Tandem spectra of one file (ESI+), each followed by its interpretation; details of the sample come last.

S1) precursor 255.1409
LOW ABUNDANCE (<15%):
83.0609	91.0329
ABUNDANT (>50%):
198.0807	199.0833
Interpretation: Unassigned. Eluted at 461 s.

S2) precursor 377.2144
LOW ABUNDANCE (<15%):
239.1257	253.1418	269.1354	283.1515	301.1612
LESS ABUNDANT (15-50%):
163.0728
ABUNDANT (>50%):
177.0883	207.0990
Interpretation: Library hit: COCN(CO)c1nc(N(COC)COC)nc(N(COC)COC)n1; C14H28N6O6; [M+H]+. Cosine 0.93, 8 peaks. Eluted at 427 s.
Peaks: 283.1515 C11H19N6O3+ (C3H10O3 lost)

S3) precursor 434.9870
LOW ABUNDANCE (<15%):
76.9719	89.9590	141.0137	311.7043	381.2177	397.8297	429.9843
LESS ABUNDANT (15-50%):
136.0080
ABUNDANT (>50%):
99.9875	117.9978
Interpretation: No annotation. Eluted at 399 s.

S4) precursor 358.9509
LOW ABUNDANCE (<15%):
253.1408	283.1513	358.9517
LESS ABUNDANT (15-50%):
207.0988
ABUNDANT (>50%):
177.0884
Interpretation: No annotation. Eluted at 397 s.

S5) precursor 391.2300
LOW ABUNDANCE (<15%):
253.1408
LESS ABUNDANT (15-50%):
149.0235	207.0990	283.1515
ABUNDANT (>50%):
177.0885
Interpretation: C15H30N6O6, seen as [M+H]+. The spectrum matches Hexa(methoxymethyl)melamine, C(OC)N(COC)c1nc(N(COC)COC)nc(N(COC)COC)n1 (MSI level 2). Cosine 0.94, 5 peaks. Eluted at 432 s.
Peaks: 253.1408 C9H21N2O6+ (C6H10N4 lost)

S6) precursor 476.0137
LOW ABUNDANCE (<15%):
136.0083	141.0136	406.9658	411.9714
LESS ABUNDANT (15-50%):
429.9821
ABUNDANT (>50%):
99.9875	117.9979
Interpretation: No confident match or formula. Eluted at 398 s.

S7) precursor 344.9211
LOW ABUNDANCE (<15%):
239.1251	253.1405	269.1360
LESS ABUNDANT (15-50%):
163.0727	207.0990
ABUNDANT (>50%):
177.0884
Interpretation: No annotation. Eluted at 403 s.

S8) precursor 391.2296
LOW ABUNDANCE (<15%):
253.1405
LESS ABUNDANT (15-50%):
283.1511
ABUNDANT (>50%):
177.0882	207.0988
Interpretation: Putatively Hexa(methoxymethyl)melamine (C15H30N6O6, [M+H]+): COCN(COC)c1nc(N(COC)COC)nc(N(COC)COC)n1 No standard was run, so an isomer is possible. Eluted at 420 s.
Peaks: 253.1405 C9H21N2O6+ (C6H10N4 lost)

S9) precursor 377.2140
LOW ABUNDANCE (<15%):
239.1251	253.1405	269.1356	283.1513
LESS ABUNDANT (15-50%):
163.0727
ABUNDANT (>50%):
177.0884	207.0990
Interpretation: [M+H]+ of C14H28N6O6; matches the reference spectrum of COCN(CO)c1nc(N(COC)COC)nc(N(COC)COC)n1. Eluted at 396 s.
Peaks: 239.1251 C8H19N2O6+ (C6H10N4 lost) | 253.1405 C9H21N2O6+ (C5H8N4 lost) | 283.1513 C11H19N6O3+ (C3H10O3 lost)

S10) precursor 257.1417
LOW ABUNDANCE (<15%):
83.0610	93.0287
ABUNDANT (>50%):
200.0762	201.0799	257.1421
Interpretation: No confident match or formula. Eluted at 462 s.

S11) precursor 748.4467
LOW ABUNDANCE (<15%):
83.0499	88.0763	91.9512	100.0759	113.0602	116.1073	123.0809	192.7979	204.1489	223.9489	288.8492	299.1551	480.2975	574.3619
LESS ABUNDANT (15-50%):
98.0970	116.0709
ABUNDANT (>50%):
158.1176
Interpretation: C37H66NO14+; most likely C37H65NO14 as [M+H]+. No structure assigned. Confidence 0.94. Eluted at 397 s.
Peaks: 83.0499 C5H7O+ | 88.0763 C4H10NO+ | 98.0970 C6H12N+ | 113.0602 C6H9O2+ | 116.0709 C5H10NO2+ | 116.1073 C6H14NO+ | 123.0809 C8H11O+ | 158.1176 C8H16NO2+
Ranked candidates for C37H65NO14 [M+H]+: erythromycin E, CCC1OC(=O)C2COC3(CC(C)(OC)C(O)C(C)O3)OC2C(C)C(OC2OC(C)CC(N(C)C)C2O)C(C)(O)CC(C)C(=O)C(C)C(O)C1(C)O (0.49) | other (0.51)

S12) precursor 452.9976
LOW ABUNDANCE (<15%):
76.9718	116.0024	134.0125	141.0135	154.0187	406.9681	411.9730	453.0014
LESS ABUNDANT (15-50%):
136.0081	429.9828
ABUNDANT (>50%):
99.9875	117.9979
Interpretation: Unassigned. Eluted at 399 s.

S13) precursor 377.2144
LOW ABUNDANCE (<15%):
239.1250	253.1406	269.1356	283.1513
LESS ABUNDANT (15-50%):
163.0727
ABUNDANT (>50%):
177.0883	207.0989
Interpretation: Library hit: COCN(COC)c1nc(N(CO)COC)nc(N(COC)COC)n1; C14H28N6O6; [M+H]+. Eluted at 409 s.
Peaks: 239.1250 C8H19N2O6+ (C6H10N4 lost) | 253.1406 C9H21N2O6+ (C5H8N4 lost) | 283.1513 C11H19N6O3+ (C3H10O3 lost)

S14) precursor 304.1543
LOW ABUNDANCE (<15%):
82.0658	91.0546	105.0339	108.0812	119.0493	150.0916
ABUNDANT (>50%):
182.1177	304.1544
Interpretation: [M+H]+ of Cocaine (C17H21NO4); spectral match. C1CC2C(C(=O)OC)C(OC(=O)c3ccccc3)CC1N2C Regioisomers cannot be ruled out by MS2. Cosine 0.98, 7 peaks. Eluted at 387 s.
Peaks: 82.0658 C5H8N+ | 91.0546 C7H7+ | 105.0339 C7H5O+ benzoyl | 108.0812 C7H10N+ (C10H12O4 lost) | 119.0493 C8H7O+ (C9H15NO3 lost) | 150.0916 C9H12NO+ (C8H10O3 lost) | 182.1177 C10H16NO2+ (*C1CC2CCC(C1C(=O)OC)N2C) | 304.1544 C17H22NO4+ (precursor)

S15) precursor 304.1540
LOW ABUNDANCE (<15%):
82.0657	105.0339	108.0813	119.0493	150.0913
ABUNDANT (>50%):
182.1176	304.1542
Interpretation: Level 2: Cocaine | C17H21NO4 | [M+H]+ | C12CCC(C(C(=O)OC)C(OC(=O)c3ccccc3)C1)N2C Stereochemistry is not determined. Eluted at 400 s.
Peaks: 82.0657 C5H8N+ | 105.0339 C7H5O+ benzoyl | 108.0813 C7H10N+ (C10H12O4 lost) | 119.0493 C8H7O+ (C9H15NO3 lost) | 150.0913 C9H12NO+ (C8H10O3 lost) | 182.1176 C10H16NO2+ (*C1CC2CCC(C1C(=O)OC)N2C) | 304.1542 C17H22NO4+ (precursor)

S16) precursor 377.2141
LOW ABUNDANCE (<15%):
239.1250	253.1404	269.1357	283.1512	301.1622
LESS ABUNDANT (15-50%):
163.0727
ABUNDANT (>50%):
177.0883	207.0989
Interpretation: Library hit: COCN(CO)c1nc(N(COC)COC)nc(N(COC)COC)n1; C14H28N6O6; [M+H]+. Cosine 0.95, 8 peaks. Eluted at 403 s.
Peaks: 239.1250 C8H19N2O6+ (C6H10N4 lost) | 253.1404 C9H21N2O6+ (C5H8N4 lost) | 283.1512 C11H19N6O3+ (C3H10O3 lost) | 301.1622 C11H21N6O4+ (C3H8O2 lost)

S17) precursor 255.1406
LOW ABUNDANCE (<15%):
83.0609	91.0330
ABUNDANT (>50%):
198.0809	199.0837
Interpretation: Unknown. Eluted at 467 s.

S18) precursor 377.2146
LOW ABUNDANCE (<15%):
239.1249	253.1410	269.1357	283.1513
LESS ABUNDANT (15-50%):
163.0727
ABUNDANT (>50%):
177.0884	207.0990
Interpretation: [M+H]+ of C14H28N6O6; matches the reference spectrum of COCN(CO)c1nc(N(COC)COC)nc(N(COC)COC)n1. A positional isomer or stereoisomer could give the same spectrum. Eluted at 414 s.
Peaks: 239.1249 C8H19N2O6+ (C6H10N4 lost) | 253.1410 C9H21N2O6+ (C5H8N4 lost) | 283.1513 C11H19N6O3+ (C3H10O3 lost)

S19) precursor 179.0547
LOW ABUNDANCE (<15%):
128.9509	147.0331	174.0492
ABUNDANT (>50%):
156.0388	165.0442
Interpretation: No annotation. Eluted at 419 s.

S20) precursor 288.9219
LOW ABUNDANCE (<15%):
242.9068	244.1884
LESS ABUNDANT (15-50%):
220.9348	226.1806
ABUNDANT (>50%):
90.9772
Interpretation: Not annotated. Eluted at 443 s.

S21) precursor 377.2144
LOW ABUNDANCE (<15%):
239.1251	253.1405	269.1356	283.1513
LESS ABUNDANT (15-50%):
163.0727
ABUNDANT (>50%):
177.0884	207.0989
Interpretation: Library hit: COCN(CO)c1nc(N(COC)COC)nc(N(COC)COC)n1; C14H28N6O6; [M+H]+. Eluted at 390 s.
Peaks: 239.1251 C8H19N2O6+ (C6H10N4 lost) | 253.1405 C9H21N2O6+ (C5H8N4 lost) | 283.1513 C11H19N6O3+ (C3H10O3 lost)

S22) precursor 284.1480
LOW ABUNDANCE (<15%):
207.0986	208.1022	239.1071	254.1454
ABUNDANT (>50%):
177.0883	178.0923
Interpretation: Unknown. Eluted at 422 s.

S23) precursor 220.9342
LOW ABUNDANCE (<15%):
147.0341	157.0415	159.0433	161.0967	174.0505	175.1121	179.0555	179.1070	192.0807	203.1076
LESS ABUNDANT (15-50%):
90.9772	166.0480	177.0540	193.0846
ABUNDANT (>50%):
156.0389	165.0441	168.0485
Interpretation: No annotation. Eluted at 415 s.

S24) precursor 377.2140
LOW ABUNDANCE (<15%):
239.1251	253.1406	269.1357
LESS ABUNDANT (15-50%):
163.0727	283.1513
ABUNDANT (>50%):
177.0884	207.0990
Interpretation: C14H28N6O6, [M+H]+, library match (level 2). SMILES COCN(CO)c1nc(N(COC)COC)nc(N(COC)COC)n1 No standard was run, so an isomer is possible. Eluted at 420 s.
Peaks: 239.1251 C8H19N2O6+ (C6H10N4 lost) | 253.1406 C9H21N2O6+ (C5H8N4 lost) | 283.1513 C11H19N6O3+ (C3H10O3 lost)

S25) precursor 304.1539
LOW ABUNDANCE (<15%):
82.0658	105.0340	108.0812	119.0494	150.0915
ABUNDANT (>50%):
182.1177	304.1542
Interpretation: Level 2: Cocaine | C17H21NO4 | [M+H]+ | COC(=O)C1C(OC(=O)c2ccccc2)CC2CCC1N2C Regioisomers cannot be ruled out by MS2. Eluted at 394 s.
Peaks: 82.0658 C5H8N+ | 105.0340 C7H5O+ benzoyl | 108.0812 C7H10N+ (C10H12O4 lost) | 119.0494 C8H7O+ (C9H15NO3 lost) | 150.0915 C9H12NO+ (C8H10O3 lost) | 182.1177 C10H16NO2+ (*C1CC2CCC(C1C(=O)OC)N2C) | 304.1542 C17H22NO4+ (precursor)

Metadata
Acquired on: Q Exactive
Study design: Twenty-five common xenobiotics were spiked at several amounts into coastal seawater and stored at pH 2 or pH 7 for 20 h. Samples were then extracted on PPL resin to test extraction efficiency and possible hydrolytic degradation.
Material: 25 xenobiotic standards
Run type: standard
Dataset: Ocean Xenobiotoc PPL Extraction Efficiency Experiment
